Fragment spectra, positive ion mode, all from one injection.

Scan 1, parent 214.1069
61.0401 (44%)
70.0655 (24%) (C4H8N+)
72.0811 (90%) (C4H10N+)
81.0700 (21%) (C6H9+)
91.0542 (98%) (C7H7+)
98.0601 (23%) (C5H8NO+)
151.0754 (42%) (C9H11O2+)
154.1228 (39%)
155.1177 (31%)
168.1019 (77%) (C9H14NO2+)
170.0472 (29%)
196.0963 (39%) (C10H14NO3+)
203.0343 (30%)
214.1081 (100%) (C10H16NO4+ precursor)
Annotation: Ion C10H16NO4+, likely [M+H]+ of C10H15NO4; structure open. Confidence 0.76. RT 1.7 min.

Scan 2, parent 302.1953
60.0812 (9%) (C3H10N+)
81.0700 (27%) (C6H9+)
84.0445 (5%) (C4H6NO+)
85.0284 (100%) (C4H5O2+)
95.0855 (36%) (C7H11+)
123.0803 (20%) (C8H11O+)
130.0498 (11%) (C5H8NO3+)
130.0862 (4%)
137.0596 (12%) (C8H9O2+)
141.0908 (11%) (C8H13O2+)
154.0863 (4%) (C8H12NO2+)
225.1123 (10%) (C12H17O4+)
243.1225 (10%) (C12H19O5+)
302.1952 (63%) (C15H28NO5+ precursor)
Annotation: acylcarnitine; CAR 8:1;O; C15H27NO5; [M+H]+. Only the carbons, unsaturation and extra oxygens of the chain are known. RT 1.3 min.

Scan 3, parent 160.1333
55.0547 (4%) (C4H7+)
57.0703 (6%) (C4H9+)
72.0811 (6%) (C4H10N+)
97.1011 (4%) (C7H13+)
98.0600 (4%) (C5H8NO+)
100.0756 (13%) (C5H10NO+)
113.9636 (11%)
114.0916 (4%) (C6H12NO+)
114.1277 (100%) (C7H16N+)
115.1310 (5%)
131.9741 (7%)
132.9694 (18%)
142.0863 (6%)
150.9800 (10%)
Annotation: Ion formula C8H18NO2+; adduct and structure open. Class: Carboxylic acids and derivatives. Confidence 1.00. RT 1.8 min.

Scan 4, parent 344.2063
55.0547 (5%) (C4H7+)
57.0339 (10%) (C3H5O+)
60.0812 (9%) (C3H10N+)
81.0700 (4%)
85.0284 (100%) (C4H5O2+)
97.0647 (4%)
109.0647 (15%) (C7H9O+)
116.0706 (4%) (C5H10NO2+)
119.0856 (3%)
144.1017 (4%)
147.0802 (11%) (C10H11O+)
165.0911 (13%) (C10H13O2+)
183.1011 (4%)
344.2068 (68%) (C17H30NO6+ precursor)
Annotation: Level 3: CAR 10:2;O2 | C17H29NO6 | [M+H]+. Only the carbons, unsaturation and extra oxygens of the chain are known. RT 1.4 min.

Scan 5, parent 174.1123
57.0703 (14%) (C4H9+)
72.0446 (5%) (C3H6NO+)
74.0966 (4%) (C4H12N+)
86.0964 (10%) (C5H12N+)
100.0392 (60%) (C4H6NO2+)
101.0232 (3%)
128.1069 (3%)
146.0599 (2%)
156.1019 (100%) (C8H14NO2+)
157.1053 (5%)
174.1125 (8%) (C8H16NO3+ precursor)
Annotation: Ion C8H16NO3+, likely [M+H]+ of C8H15NO3; structure open. Confidence 0.99. RT 1.5 min.
Ranked candidates for C8H15NO3 [M+H]+: 4-(butylamino)-4-oxobutanoic acid, CCCCNC(=O)CCC(=O)O: 0.10 | none of these: 0.90

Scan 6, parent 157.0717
55.0547 (7%)
69.0701 (5%)
70.0654 (6%) (C4H8N+)
83.0492 (15%)
86.0965 (7%)
98.0600 (12%)
110.0712 (4%)
112.0757 (13%)
112.1119 (5%)
114.0661 (100%) (C4H8N3O+)
116.0705 (9%)
128.0706 (5%)
140.0705 (6%)
157.0718 (7%) (C5H9N4O2+ precursor)
Annotation: Ion C5H9N4O2+, likely [M+H]+ of C5H8N4O2; structure open. Confidence 0.95. RT 1.6 min.

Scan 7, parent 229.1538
70.0654 (66%) (C4H8N+)
72.0811 (11%) (C4H10N+)
86.0965 (19%) (C5H12N+)
99.0916 (25%) (C5H11N2+)
127.0865 (100%) (C6H11N2O+)
137.0597 (24%) (C8H9O2+)
141.1022 (89%) (C7H13N2O+)
155.0812 (23%) (C7H11N2O2+)
158.9880 (39%)
183.1491 (36%) (C10H19N2O+)
201.0094 (20%)
211.1441 (91%) (C11H19N2O2+)
212.0373 (33%)
229.1565 (28%) (C11H21N2O3+ precursor)
Annotation: Ion C11H21N2O3+, likely [M+H]+ of C11H20N2O3; structure open. Confidence 0.96. RT 1.8 min.

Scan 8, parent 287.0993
123.0528 (16%) (C4H8N2NaO+)
129.0660 (1%)
130.0499 (4%)
142.1230 (1%)
147.0761 (1%)
151.0478 (7%) (C5H8N2NaO2+)
152.0318 (8%) (C5H7NNaO3+)
159.0415 (2%)
169.0584 (5%) (C5H10N2NaO3+)
242.0786 (3%)
243.1336 (2%)
270.0731 (21%) (C13H13NNaO4+)
271.0763 (2%)
287.0995 (100%) (C13H16N2NaO4+ precursor)
Annotation: Level 3: C13H16N2O4 | [M+Na]+ | Phenylacetylglutamine or isomer | NC(=O)CCC(NC(=O)Cc1ccccc1)C(=O)O. RT 1.5 min.

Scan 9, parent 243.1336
69.0702 (10%) (C5H9+)
83.0604 (7%) (C4H7N2+)
84.0444 (23%) (C4H6NO+)
86.0964 (2%)
97.0647 (5%) (C6H9O+)
101.0709 (5%) (C4H9N2O+)
114.0913 (14%) (C6H12NO+)
129.0658 (17%) (C5H9N2O2+)
130.0498 (100%) (C5H8NO3+)
131.0534 (2%)
147.0763 (16%) (C5H11N2O3+)
197.1284 (3%)
226.1074 (3%)
Annotation: Ion formula C11H19N2O4+; adduct and structure open. Confidence 1.00. RT 1.7 min.

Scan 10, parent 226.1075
69.0701 (28%) (C5H9+)
84.0444 (30%) (C4H6NO+)
86.0964 (9%) (C5H12N+)
97.0647 (14%) (C6H9O+)
113.0595 (8%) (C6H9O2+)
114.0661 (26%)
114.0913 (15%) (C6H12NO+)
130.0498 (100%) (C5H8NO3+)
153.0185 (7%) (C7H5O4+)
191.1188 (12%)
196.0964 (9%) (C10H14NO3+)
203.0341 (8%)
209.0444 (17%)
226.1047 (21%) (C11H16NO4+ precursor)
Annotation: Ion formula C11H16NO4+; adduct and structure open. Confidence 0.99. RT 1.5 min.

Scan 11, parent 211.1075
61.0400 (2%)
70.0654 (25%) (C4H8N+)
81.0338 (1%)
86.0600 (12%) (C4H8NO+)
91.0542 (4%) (C7H7+)
98.0600 (4%) (C5H8NO+)
111.0440 (2%) (C6H7O2+)
114.0548 (9%) (C5H8NO2+)
125.0708 (1%) (C6H9N2O+)
164.0821 (1%)
169.0966 (1%)
194.0928 (2%)
203.0337 (1%)
211.1076 (100%) (C10H15N2O3+ precursor)
Annotation: Ion formula C10H15N2O3+; adduct and structure open. Confidence 1.00. RT 1.6 min.
Ranked candidates for C10H14N2O3 [M+H]+: Cyclic-Pro-hyp, O=C1C2CC(O)CN2C(=O)C2CCCN12: 0.28 | Pelopurin A, O=C1C2CCCN2C(=O)C2(O)CCCN12: 0.04 | O=C1C2C(O)CCN2C(=O)C2CCCN12 (in silico): 0.04 | none of these: 0.64

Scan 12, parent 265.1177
83.0604 (5%) (C4H7N2+)
84.0444 (22%) (C4H6NO+)
91.0541 (15%) (C7H7+ benzyl/tropylium)
101.0708 (3%) (C4H9N2O+)
129.0657 (13%) (C5H9N2O2+)
130.0498 (100%) (C5H8NO3+ (*C(CCC(N)=O)C(=O)O))
131.0534 (2%)
136.0756 (17%) (C8H10NO+ (*NC(=O)Cc1ccccc1))
147.0763 (12%) (C5H11N2O3+ (*NC(CCC(N)=O)C(=O)O))
Annotation: C13H16N2O4, seen as [M+H]+. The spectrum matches Phenylacetylglutamine, NC(=O)CCC(NC(=O)Cc1ccccc1)C(=O)O (MSI level 2). RT 1.6 min.

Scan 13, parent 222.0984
60.0448 (2%)
61.0400 (27%)
85.0285 (2%)
95.0491 (2%)
105.0334 (49%)
106.0368 (6%)
132.9694 (2%)
137.0707 (3%)
165.0644 (100%) (C6H7N5O+•)
166.0724 (13%) (C6H8N5O+)
180.0645 (3%)
181.0717 (3%)
194.0923 (27%)
222.1002 (28%) (C9H12N5O2+ precursor)
Annotation: Ion formula C9H12N5O2+; adduct and structure open. Confidence 0.93. RT 1.3 min.

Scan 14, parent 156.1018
57.0703 (28%) (C4H9+)
71.0494 (6%) (C4H7O+)
72.0446 (13%) (C3H6NO+)
81.0700 (6%) (C6H9+)
86.0965 (7%) (C5H12N+)
100.0392 (100%) (C4H6NO2+)
110.0600 (7%) (C6H8NO+)
110.0712 (9%)
111.0441 (5%) (C6H7O2+)
114.0661 (73%)
128.0704 (6%) (C6H10NO2+)
128.1069 (8%) (C7H14NO+)
138.0913 (6%) (C8H12NO+)
156.1019 (63%) (C8H14NO2+ precursor)
Annotation: Ion formula C8H14NO2+; adduct and structure open. Confidence 0.99. RT 1.4 min.

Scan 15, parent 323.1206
85.0284 (10%) (C4H5O2+)
105.0333 (10%) (C7H5O+)
123.0527 (10%) (C4H8N2NaO+)
144.0807 (98%) (C10H10N+)
152.0321 (10%) (C5H7NNaO3+)
163.0865 (18%) (C9H11N2O+)
185.1072 (28%) (C12H13N2+)
195.0628 (17%) (C8H12NaO4+)
276.1211 (12%)
278.1000 (10%) (C12H17NNaO5+)
288.1220 (13%)
305.1479 (18%)
306.0945 (23%) (C13H17NNaO6+)
323.1213 (100%) (C13H20N2NaO6+ precursor)
Annotation: Ion C13H20N2NaO6+, likely [M+Na]+ of C13H20N2O6; structure open. Confidence 0.96. RT 1.3 min.

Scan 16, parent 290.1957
60.0812 (11%) (C3H10N+)
61.0400 (11%)
85.0285 (100%) (C4H5O2+)
86.0965 (23%) (C5H12N+)
87.0806 (7%) (C5H11O+)
95.0493 (7%) (C6H7O+)
113.0601 (4%) (C6H9O2+)
114.0659 (4%)
130.0500 (13%) (C5H8NO3+)
131.0532 (4%)
145.0495 (23%) (C6H9O4+)
158.1178 (30%) (C8H16NO2+)
159.0919 (8%)
290.1955 (53%) (C14H28NO5+ precursor)
Annotation: Fragments are those of a acylcarnitine. Mass fits CAR 7:0;O, C14H27NO5, as [M+H]+. The places of the oxygens and of any double bond are not determined. RT 1.7 min.

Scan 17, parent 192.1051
61.0110 (27%) (C2H5S+)
61.0400 (6%)
69.0702 (100%) (C5H9+)
73.0650 (15%) (C4H9O+)
87.0263 (7%) (C4H7S+)
91.0542 (23%) (C7H7+)
97.0647 (28%) (C6H9O+)
101.0418 (3%)
115.0753 (62%) (C6H11O2+)
133.0646 (3%)
146.0599 (25%)
161.0415 (3%)
175.0786 (86%) (C8H15O2S+)
176.0821 (4%)
Annotation: Ion formula C8H18NO2S+; adduct and structure open. Confidence 1.00. RT 1.6 min.

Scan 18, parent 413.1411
120.0655 (18%) (C4H10NO3+ (*NC(C(=O)O)C(C)O))
136.0618 (100%) (C5H6N5+ protonated adenine)
137.0661 (2%)
162.0411 (84%) (C6H4N5O+)
163.0439 (2%)
281.0988 (63%) (C10H13N6O4+ (*n1cnc2c(NC(=O)NC(C(=O)O)C(C)O)ncnc21))
282.1021 (4%)
Annotation: Level 2: N6-Threonylcarbamoyladenosine | C15H20N6O8 | [M+H]+ | CC(O)C(NC(=O)Nc1ncnc2c1ncn2C1OC(CO)C(O)C1O)C(=O)O. RT 1.7 min.

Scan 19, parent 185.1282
84.9598 (8%)
85.0285 (6%) (C4H5O2+)
86.0965 (12%) (C5H12N+)
93.0698 (5%) (C7H9+)
98.0600 (8%) (C5H8NO+)
100.0756 (6%) (C5H10NO+)
109.0648 (5%) (C7H9O+)
121.1012 (10%)
125.1072 (24%) (C7H13N2+)
126.0550 (6%) (C6H8NO2+)
126.0913 (100%) (C7H12NO+)
143.1178 (13%) (C7H15N2O+)
163.0026 (5%)
185.1284 (21%) (C9H17N2O2+ precursor)
Annotation: Ion formula C9H17N2O2+; adduct and structure open. Confidence 1.00. RT 1.6 min.

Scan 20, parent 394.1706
85.0284 (5%) (C4H5O2+)
91.0541 (10%) (C7H7+)
105.0335 (6%) (C7H5O+)
109.0648 (6%) (C7H9O+)
109.1011 (12%) (C8H13+)
113.0234 (9%) (C5H5O3+)
119.0853 (26%) (C9H11+)
123.0801 (5%) (C8H11O+)
137.0959 (39%) (C9H13O+)
147.0807 (5%) (C10H11O+)
165.0910 (51%) (C10H13O2+)
183.1015 (100%) (C10H15O3+)
201.1118 (30%) (C10H17O4+)
309.1800 (16%)
Annotation: Ion C16H28NO10+, likely [M+NH4]+ of C16H24O10; structure open. Confidence 0.95. RT 1.4 min.

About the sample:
Source: Homo sapiens
Mass spectrometer: Q Exactive
This injection: clinical group: type 1 diabetes, overweight; method: C18 RP-UHPLC, positive mode, Q Exactive; material: urine
Data set: IIN - Seed Urine Data
Keywords: Urine, Diabetes, Human
